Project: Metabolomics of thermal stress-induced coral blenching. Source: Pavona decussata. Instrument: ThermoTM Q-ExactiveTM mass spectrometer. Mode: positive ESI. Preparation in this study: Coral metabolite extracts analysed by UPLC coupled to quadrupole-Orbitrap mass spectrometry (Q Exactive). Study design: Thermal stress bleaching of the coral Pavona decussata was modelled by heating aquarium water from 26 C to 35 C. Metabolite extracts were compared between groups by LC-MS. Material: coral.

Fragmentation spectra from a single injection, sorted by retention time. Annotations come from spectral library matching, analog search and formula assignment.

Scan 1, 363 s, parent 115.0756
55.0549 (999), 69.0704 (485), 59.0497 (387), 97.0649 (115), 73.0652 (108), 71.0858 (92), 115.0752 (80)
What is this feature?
C6H11O2+; most likely C6H10O2 as [M+H]+. No structure assigned. Estimated probability 0.96.
Annotated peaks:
- 55.0549: C4H7+ (loss of C2H4O2)
- 59.0497: C3H7O+ (loss of C3H4O)
- 69.0704: C5H9+ (loss of CH2O2)
- 71.0858: C5H11+ (loss of CO2)
- 73.0652: C4H9O+ (loss of C2H2O)
- 97.0649: C6H9O+ (loss of H2O)
- 115.0752: precursor

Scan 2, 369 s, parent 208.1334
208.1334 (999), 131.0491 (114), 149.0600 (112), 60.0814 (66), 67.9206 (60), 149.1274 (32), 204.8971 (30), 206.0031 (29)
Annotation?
Ion formula C12H18NO2+; adduct and structure open. Estimated probability 1.00.
Annotated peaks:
- 60.0814: C3H10N+
- 131.0491: C9H7O+ (loss of C3H11NO)
- 149.0600: C9H9O2+ (loss of C3H9N)
- 208.1334: precursor

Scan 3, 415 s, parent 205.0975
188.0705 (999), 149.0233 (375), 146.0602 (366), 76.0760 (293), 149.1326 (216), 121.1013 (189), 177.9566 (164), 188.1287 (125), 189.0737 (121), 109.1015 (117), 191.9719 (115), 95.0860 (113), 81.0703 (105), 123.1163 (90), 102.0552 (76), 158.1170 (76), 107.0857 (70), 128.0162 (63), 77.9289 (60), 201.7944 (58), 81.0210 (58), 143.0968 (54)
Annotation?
Ion formula C11H13N2O2+; adduct and structure open. Estimated probability 0.99.
Annotated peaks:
- 81.0703: C6H9+
- 95.0860: C7H11+
- 102.0552: C4H8NO2+
- 107.0857: C8H11+ (loss of C3H2N2O2)
- 109.1015: C8H13+ (loss of C3N2O2)
- 121.1013: C9H13+ (loss of C2N2O2)
- 146.0602: C9H8NO+ (loss of C2H5NO)
- 188.0705: C11H10NO2+ (loss of NH3)
Possible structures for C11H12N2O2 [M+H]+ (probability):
- Tryptophan, NC(Cc1c[nH]c2ccccc12)C(=O)O, p=0.31
- other, p=0.69

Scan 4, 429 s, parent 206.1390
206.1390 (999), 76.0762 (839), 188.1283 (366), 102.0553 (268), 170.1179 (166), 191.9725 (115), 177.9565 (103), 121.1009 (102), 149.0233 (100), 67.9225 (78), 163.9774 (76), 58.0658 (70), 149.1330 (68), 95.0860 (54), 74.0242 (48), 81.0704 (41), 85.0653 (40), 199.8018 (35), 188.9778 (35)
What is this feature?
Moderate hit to Dexpanthenol, CC(C)(CO)C(O)C(=O)NCCCO; C9H19NO4 as [M+H]+. The formula is firmer than the structure. Compound class: Fatty Acyls.
Annotated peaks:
- 58.0658: C3H8N+
- 74.0242: C2H4NO2+
- 76.0762: C3H10NO+
- 85.0653: C5H9O+
- 102.0553: C4H8NO2+
- 170.1179: C9H16NO2+ (loss of 2 H2O)
- 188.1283: C9H18NO3+ (loss of H2O)
- 206.1390: precursor

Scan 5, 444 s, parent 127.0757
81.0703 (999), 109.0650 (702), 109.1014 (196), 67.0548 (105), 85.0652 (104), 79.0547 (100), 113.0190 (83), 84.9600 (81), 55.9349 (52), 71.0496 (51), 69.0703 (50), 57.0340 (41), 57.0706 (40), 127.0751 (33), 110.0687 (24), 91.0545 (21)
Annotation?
Ion formula C7H11O2+; adduct and structure open. Estimated probability 1.00.
Annotated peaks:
- 57.0340: C3H5O+ (loss of C4H6O)
- 57.0706: C4H9+ (loss of C3H2O2)
- 67.0548: C5H7+ (loss of C2H4O2)
- 69.0703: C5H9+ (loss of C2H2O2)
- 71.0496: C4H7O+ (loss of C3H4O)
- 79.0547: C6H7+ (loss of CH4O2)
- 81.0703: C6H9+ (loss of CH2O2)
- 85.0652: C5H9O+ (loss of C2H2O)
- 109.0650: C7H9O+ (loss of H2O)
- 127.0751: precursor

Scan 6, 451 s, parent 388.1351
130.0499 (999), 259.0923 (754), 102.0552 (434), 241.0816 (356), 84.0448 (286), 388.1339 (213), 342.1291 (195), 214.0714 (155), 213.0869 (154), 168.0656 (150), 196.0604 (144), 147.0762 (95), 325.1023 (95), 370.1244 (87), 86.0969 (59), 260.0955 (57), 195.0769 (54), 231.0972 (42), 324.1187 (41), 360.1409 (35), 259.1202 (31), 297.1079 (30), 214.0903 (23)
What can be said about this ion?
Ion formula C15H22N3O9+; adduct and structure open. Likely class: Carboxylic acids and derivatives. Estimated probability 0.93.
Annotated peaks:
- 84.0448: C4H6NO+
- 86.0969: C5H12N+
- 102.0552: C4H8NO2+
- 130.0499: C5H8NO3+
- 147.0762: C5H11N2O3+
- 168.0656: C8H10NO3+
- 195.0769: C9H11N2O3+
- 196.0604: C9H10NO4+
- 213.0869: C9H13N2O4+
- 214.0714: C9H12NO5+
- 231.0972: C9H15N2O5+
- 241.0816: C10H13N2O5+
- 259.0923: C10H15N2O6+
- 324.1187: C14H18N3O6+ (loss of CH2O2 + H2O)
- 342.1291: C14H20N3O7+ (loss of CH2O2)
- 370.1244: C15H20N3O8+ (loss of H2O)
- 388.1339: precursor

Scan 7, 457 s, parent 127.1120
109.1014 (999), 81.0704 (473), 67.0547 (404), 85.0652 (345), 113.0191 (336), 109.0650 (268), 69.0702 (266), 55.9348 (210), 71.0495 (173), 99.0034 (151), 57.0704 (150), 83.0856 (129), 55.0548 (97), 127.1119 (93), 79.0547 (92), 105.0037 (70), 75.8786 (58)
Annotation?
Ion formula C8H15O+; adduct and structure open. Estimated probability 1.00.
Annotated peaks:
- 55.0548: C4H7+ (loss of C4H8O)
- 57.0704: C4H9+ (loss of C4H6O)
- 67.0547: C5H7+ (loss of C3H8O)
- 69.0702: C5H9+ (loss of C3H6O)
- 71.0495: C4H7O+ (loss of C4H8)
- 79.0547: C6H7+ (loss of C2H8O)
- 81.0704: C6H9+ (loss of C2H6O)
- 83.0856: C6H11+ (loss of C2H4O)
- 85.0652: C5H9O+ (loss of C3H6)
- 109.1014: C8H13+ (loss of H2O)
- 127.1119: precursor

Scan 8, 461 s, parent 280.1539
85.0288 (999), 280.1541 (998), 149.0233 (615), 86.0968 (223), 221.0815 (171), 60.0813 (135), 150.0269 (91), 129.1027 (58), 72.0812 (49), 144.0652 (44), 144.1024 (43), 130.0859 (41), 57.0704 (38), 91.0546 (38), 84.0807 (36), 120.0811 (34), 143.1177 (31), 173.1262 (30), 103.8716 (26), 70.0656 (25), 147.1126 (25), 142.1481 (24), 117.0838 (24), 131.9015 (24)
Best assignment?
Ion formula C15H22NO4+; adduct and structure open. Estimated probability 1.00.
Annotated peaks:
- 60.0813: C3H10N+
- 72.0812: C4H10N+
- 85.0288: C4H5O2+
- 86.0968: C5H12N+
- 130.0859: C6H12NO2+
- 144.0652: C6H10NO3+
- 144.1024: C7H14NO2+
- 149.0233: C8H5O3+
- 221.0815: C12H13O4+ (loss of C3H9N)
- 280.1541: precursor

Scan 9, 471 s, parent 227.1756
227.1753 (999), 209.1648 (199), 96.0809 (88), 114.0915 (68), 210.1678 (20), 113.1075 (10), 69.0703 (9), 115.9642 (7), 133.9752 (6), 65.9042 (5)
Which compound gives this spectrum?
Ion formula C12H23N2O2+; adduct and structure open. Estimated probability 0.99.
Annotated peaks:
- 69.0703: C5H9+
- 96.0809: C6H10N+
- 113.1075: C6H13N2+
- 114.0915: C6H12NO+
- 209.1648: C12H21N2O+ (loss of H2O)
- 227.1753: precursor

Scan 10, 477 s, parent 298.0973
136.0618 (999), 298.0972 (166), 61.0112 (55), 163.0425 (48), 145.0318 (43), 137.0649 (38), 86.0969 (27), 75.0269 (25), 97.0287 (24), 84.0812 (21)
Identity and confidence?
[M+H]+, C11H15N5O3S, CSCC1OC(n2cnc3c(N)ncnc32)C(O)C1O, 5'-methylthioadenosine [level 2] A positional isomer or stereoisomer could give the same spectrum. Compound class: Nucleosides, nucleotides, and analogues > 5-deoxyribonucleosides.
Annotated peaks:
- 61.0112: C2H5S+
- 75.0269: C3H7S+
- 97.0287: C5H5O2+
- 136.0618: C5H6N5+ protonated adenine
- 145.0318: C6H9O2S+
- 163.0425: C6H11O3S+
- 298.0972: precursor

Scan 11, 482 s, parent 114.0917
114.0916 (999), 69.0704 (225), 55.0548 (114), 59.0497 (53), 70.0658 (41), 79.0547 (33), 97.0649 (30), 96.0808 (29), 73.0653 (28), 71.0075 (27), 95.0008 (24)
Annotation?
Ion formula C6H12NO+; adduct and structure open. Estimated probability 1.00.
Annotated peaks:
- 55.0548: C4H7+ (loss of C2H5NO)
- 59.0497: C3H7O+ (loss of C3H5N)
- 69.0704: C5H9+ (loss of CH3NO)
- 70.0658: C4H8N+ (loss of C2H4O)
- 73.0653: C4H9O+ (loss of C2H3N)
- 79.0547: C6H7+ (loss of H2O + NH3)
- 96.0808: C6H10N+ (loss of H2O)
- 97.0649: C6H9O+ (loss of NH3)
- 114.0916: precursor

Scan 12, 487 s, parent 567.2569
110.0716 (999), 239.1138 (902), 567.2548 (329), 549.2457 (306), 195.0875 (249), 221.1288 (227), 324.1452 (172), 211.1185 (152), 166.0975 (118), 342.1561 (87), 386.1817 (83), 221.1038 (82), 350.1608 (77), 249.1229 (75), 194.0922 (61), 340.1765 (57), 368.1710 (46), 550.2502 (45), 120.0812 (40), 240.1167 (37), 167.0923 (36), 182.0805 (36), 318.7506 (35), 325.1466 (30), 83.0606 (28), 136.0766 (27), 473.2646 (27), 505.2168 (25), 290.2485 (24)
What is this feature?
C28H35N6O7+; most likely C28H34N6O7 as [M+H]+. No structure assigned. Likely class: Polypeptides. Estimated probability 1.00.
Annotated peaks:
- 110.0716: C5H8N3+
- 120.0812: C8H10N+
- 166.0975: C8H12N3O+
- 194.0922: C9H12N3O2+
- 221.1038: C10H13N4O2+
- 221.1288: C12H17N2O2+
- 386.1817: C19H24N5O4+
- 549.2457: C28H33N6O6+ (loss of H2O)
- 567.2548: precursor
Possible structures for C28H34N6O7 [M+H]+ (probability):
- CC(O)C(NC(=O)C(N)Cc1cnc[nH]1)C(=O)NC(Cc1ccccc1)C(=O)NC(Cc1ccc(O)cc1)C(=O)O (in silico), p=0.19
- other, p=0.81

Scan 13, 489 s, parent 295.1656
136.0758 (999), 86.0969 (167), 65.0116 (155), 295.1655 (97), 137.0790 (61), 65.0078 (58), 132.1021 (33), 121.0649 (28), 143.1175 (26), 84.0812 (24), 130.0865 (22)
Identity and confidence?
H-Tyr-Ile-OH, CCC(C)C(NC(=O)C(N)Cc1ccc(O)cc1)C(=O)O or a close isomer (C15H22N2O4, [M+H]+). Likely class: Carboxylic acids and derivatives. Estimated probability 0.90.
Annotated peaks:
- 86.0969: C5H12N+
- 136.0758: C8H10NO+
- 295.1655: precursor
Possible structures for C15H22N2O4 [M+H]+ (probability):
- H-Tyr-Ile-OH, CCC(C)C(NC(=O)C(N)Cc1ccc(O)cc1)C(=O)O, p=0.16
- H-Tyr-Leu-OH, CC(C)CC(NC(=O)C(N)Cc1ccc(O)cc1)C(=O)O, p=0.09
- other, p=0.75

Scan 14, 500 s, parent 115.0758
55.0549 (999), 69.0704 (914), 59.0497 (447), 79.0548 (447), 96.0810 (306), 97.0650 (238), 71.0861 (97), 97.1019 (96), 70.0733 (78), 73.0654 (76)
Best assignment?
C6H11O2+; most likely C6H10O2 as [M+H]+. No structure assigned. Estimated probability 0.94.
Annotated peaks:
- 55.0549: C4H7+ (loss of C2H4O2)
- 59.0497: C3H7O+ (loss of C3H4O)
- 69.0704: C5H9+ (loss of CH2O2)
- 71.0861: C5H11+ (loss of CO2)
- 73.0654: C4H9O+ (loss of C2H2O)
- 79.0548: C6H7+ (loss of 2 H2O)
- 97.0650: C6H9O+ (loss of H2O)

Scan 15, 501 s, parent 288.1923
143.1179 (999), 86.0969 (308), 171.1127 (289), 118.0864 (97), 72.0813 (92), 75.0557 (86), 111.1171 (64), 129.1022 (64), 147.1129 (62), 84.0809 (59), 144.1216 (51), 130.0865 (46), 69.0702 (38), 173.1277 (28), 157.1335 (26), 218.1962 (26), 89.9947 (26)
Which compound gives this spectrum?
C13H26N3O4+; most likely C13H25N3O4 as [M+H]+. No structure assigned. Estimated probability 0.98.
Annotated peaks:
- 72.0813: C4H10N+
- 75.0557: C2H7N2O+
- 84.0809: C5H10N+
- 86.0969: C5H12N+
- 111.1171: C8H15+
- 118.0864: C5H12NO2+
- 129.1022: C6H13N2O+
- 130.0865: C6H12NO2+
- 143.1179: C7H15N2O+
- 147.1129: C6H15N2O2+
- 171.1127: C8H15N2O2+
Possible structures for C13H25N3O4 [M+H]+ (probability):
- Gly-Ile-Val, CCC(C)C(NC(=O)CN)C(=O)NC(C(=O)O)C(C)C, p=0.23
- Gly-Leu-Val, CC(C)CC(NC(=O)CN)C(=O)NC(C(=O)O)C(C)C, p=0.07
- other, p=0.70

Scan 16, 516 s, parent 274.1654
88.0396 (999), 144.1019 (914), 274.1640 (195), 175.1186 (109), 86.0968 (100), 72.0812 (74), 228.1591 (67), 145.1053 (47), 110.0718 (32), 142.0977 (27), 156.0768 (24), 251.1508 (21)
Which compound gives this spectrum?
Tentative composition C13H24NO5+. Estimated probability 0.50.
Annotated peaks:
- 72.0812: C4H10N+
- 86.0968: C5H12N+
- 88.0396: C3H6NO2+
- 144.1019: C7H14NO2+
- 228.1591: C12H22NO3+ (loss of CH2O2)
- 274.1640: precursor

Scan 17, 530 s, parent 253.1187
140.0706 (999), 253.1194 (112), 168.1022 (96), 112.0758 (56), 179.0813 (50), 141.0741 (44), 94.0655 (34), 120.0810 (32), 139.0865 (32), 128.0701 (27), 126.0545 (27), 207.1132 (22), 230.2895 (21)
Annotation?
Ion formula C12H17N2O4+; adduct and structure open. Estimated probability 0.92.
Annotated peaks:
- 112.0758: C6H10NO+
- 140.0706: C7H10NO2+
- 168.1022: C9H14NO2+ (loss of C3H3NO2)
- 179.0813: C9H11N2O2+ (loss of C3H6O2)
- 253.1194: precursor

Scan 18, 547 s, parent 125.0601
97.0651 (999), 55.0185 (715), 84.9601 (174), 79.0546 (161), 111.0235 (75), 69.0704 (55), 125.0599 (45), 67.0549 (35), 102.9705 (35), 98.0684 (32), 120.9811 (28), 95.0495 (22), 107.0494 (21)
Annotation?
Ion formula C7H9O2+; adduct and structure open. Estimated probability 0.94.
Annotated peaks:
- 55.0185: C3H3O+ (loss of C4H6O)
- 69.0704: C5H9+ (loss of C2O2)
- 79.0546: C6H7+ (loss of CH2O2)
- 97.0651: C6H9O+ (loss of CO)
- 125.0599: precursor
